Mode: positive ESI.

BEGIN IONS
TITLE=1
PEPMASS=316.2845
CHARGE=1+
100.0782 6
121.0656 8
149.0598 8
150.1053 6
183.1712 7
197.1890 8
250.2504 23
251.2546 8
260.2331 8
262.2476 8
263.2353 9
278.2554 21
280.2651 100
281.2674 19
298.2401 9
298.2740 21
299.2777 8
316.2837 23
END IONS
Composition C18H38NO3+; not identified further. Observed at 5.1 min.
Peak formulas, by exact mass: 316.2837 precursor; 298.2740 C18H36NO2+ (loss of H2O); 280.2651 C18H34NO+ (loss of 2 H2O); 263.2353 C18H31O+ (loss of 2 H2O + NH3); 197.1890 C13H25O+; 121.0656 C8H9O+
Candidates, with the chance of each: FA 18:1+1O, CCCCCCCCC1OC1CCCCCCCC(=O)O as [M+NH4]+: 0.24; Prosopine, CC(O)CCCCCCCCCCC1CCC(O)C(CO)N1 as [M+H]+: 0.07; something else: 0.69

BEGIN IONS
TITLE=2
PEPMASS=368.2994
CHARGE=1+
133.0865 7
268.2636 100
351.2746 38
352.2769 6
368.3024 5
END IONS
Composition C18H42NO6+; not identified further. Observed at 5.4 min.
Peak formulas, by exact mass: 368.3024 precursor; 351.2746 C18H39O6+ (loss of NH3); 268.2636 C17H34NO+; 133.0865 C6H13O3+

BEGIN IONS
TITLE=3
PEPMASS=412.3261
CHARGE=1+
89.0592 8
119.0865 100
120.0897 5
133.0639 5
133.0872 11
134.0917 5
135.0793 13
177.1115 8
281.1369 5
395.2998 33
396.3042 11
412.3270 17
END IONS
Ion C20H46NO7+, likely [M+NH4]+ of C20H42O7; structure open. Observed at 5.4 min.
Peak formulas, by exact mass: 412.3270 precursor; 395.2998 C20H43O7+ (loss of NH3); 177.1115 C8H17O4+; 133.0639 C9H9O+; 119.0865 C9H11+; 89.0592 C4H9O2+
Candidates for C20H42O7 [M+NH4]+, with the chance of each: CCCCCCCCOCCOCCOCCOCCOCCOCCO: 0.47; something else: 0.53

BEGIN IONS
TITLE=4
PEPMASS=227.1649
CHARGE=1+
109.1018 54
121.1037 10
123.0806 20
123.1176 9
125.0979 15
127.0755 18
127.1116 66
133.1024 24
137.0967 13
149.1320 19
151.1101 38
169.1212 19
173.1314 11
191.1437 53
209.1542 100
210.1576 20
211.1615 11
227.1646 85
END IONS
Ion C13H23O3+, likely [M+H]+ of C13H22O3; structure open. Observed at 3.3 min.
Peak formulas, by exact mass: 227.1646 precursor; 209.1542 C13H21O2+ (loss of H2O); 191.1437 C13H19O+ (loss of 2 H2O); 173.1314 C13H17+ (loss of 3 H2O); 149.1320 C11H17+ (loss of C2H6O3); 137.0967 C9H13O+ (loss of C4H10O2); 127.1116 C8H15O+; 127.0755 C7H11O2+; 123.1176 C9H15+; 123.0806 C8H11O+; 109.1018 C8H13+

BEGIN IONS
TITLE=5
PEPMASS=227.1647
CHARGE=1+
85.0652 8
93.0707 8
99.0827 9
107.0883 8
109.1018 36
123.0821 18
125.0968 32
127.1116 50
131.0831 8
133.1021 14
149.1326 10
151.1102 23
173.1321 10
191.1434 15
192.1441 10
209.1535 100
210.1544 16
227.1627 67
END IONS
Composition C13H23O3+; not identified further. Observed at 3.3 min.
Peak formulas, by exact mass: 227.1627 precursor; 209.1535 C13H21O2+ (loss of H2O); 191.1434 C13H19O+ (loss of 2 H2O); 173.1321 C13H17+ (loss of 3 H2O); 149.1326 C11H17+ (loss of C2H6O3); 133.1021 C10H13+ (loss of C3H10O3); 127.1116 C8H15O+; 125.0968 C8H13O+; 109.1018 C8H13+; 93.0707 C7H9+; 85.0652 C5H9O+

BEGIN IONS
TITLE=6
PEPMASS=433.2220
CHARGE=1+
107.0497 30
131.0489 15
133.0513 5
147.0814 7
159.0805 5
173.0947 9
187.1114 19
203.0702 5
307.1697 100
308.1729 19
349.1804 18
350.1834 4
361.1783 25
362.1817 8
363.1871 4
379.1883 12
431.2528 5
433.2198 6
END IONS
Ion C24H33O7+, likely [M+H]+ of C24H32O7; structure open. Observed at 3.8 min.
Peak formulas, by exact mass: 433.2198 precursor; 379.1883 C24H27O4+ (loss of 3 H2O); 361.1783 C24H25O3+ (loss of H8O4); 349.1804 C23H25O3+ (loss of CH8O4); 307.1697 C21H23O2+; 203.0702 C12H11O3+; 187.1114 C13H15O+; 159.0805 C11H11O+; 147.0814 C10H11O+; 131.0489 C9H7O+; 107.0497 C7H7O+

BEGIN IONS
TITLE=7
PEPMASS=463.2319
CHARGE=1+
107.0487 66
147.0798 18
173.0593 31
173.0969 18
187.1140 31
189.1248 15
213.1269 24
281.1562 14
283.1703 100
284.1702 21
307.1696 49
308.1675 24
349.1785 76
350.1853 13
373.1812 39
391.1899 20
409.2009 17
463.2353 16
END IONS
Ion C25H35O8+, likely [M+H]+ of C25H34O8; structure open. Observed at 3.8 min.
Peak formulas, by exact mass: 463.2353 precursor; 409.2009 C25H29O5+ (loss of 3 H2O); 391.1899 C25H27O4+ (loss of H8O4); 373.1812 C25H25O3+ (loss of H10O5); 350.1853 C23H26O3+•; 349.1785 C23H25O3+; 283.1703 C19H23O2+; 213.1269 C15H17O+; 173.0969 C12H13O+; 173.0593 C11H9O2+; 147.0798 C10H11O+; 107.0487 C7H7O+
Candidates for C25H34O8 [M+H]+, with the chance of each: OCC1OC(OC(CCCCc2ccc(O)cc2)CCc2ccc(O)cc2)C(O)C(O)C1O: 0.10; something else: 0.90

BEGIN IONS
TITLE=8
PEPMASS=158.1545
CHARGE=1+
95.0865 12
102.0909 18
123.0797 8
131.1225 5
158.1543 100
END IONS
Ion C9H20NO+, likely [M+H]+ of C9H19NO; structure open. Observed at 4.6 min.
Peak formulas, by exact mass: 158.1543 precursor; 102.0909 C5H12NO+ (loss of C4H8); 95.0865 C7H11+ (loss of C2H9NO)

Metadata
Organism or sample type: Homo sapiens
Instrument: maXis
Preparation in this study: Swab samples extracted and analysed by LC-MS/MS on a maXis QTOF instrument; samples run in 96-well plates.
Run details: material: skin of right hand
Project: Amazon skin and environmental samples
Keywords: Amazon, skin, environment
Accession: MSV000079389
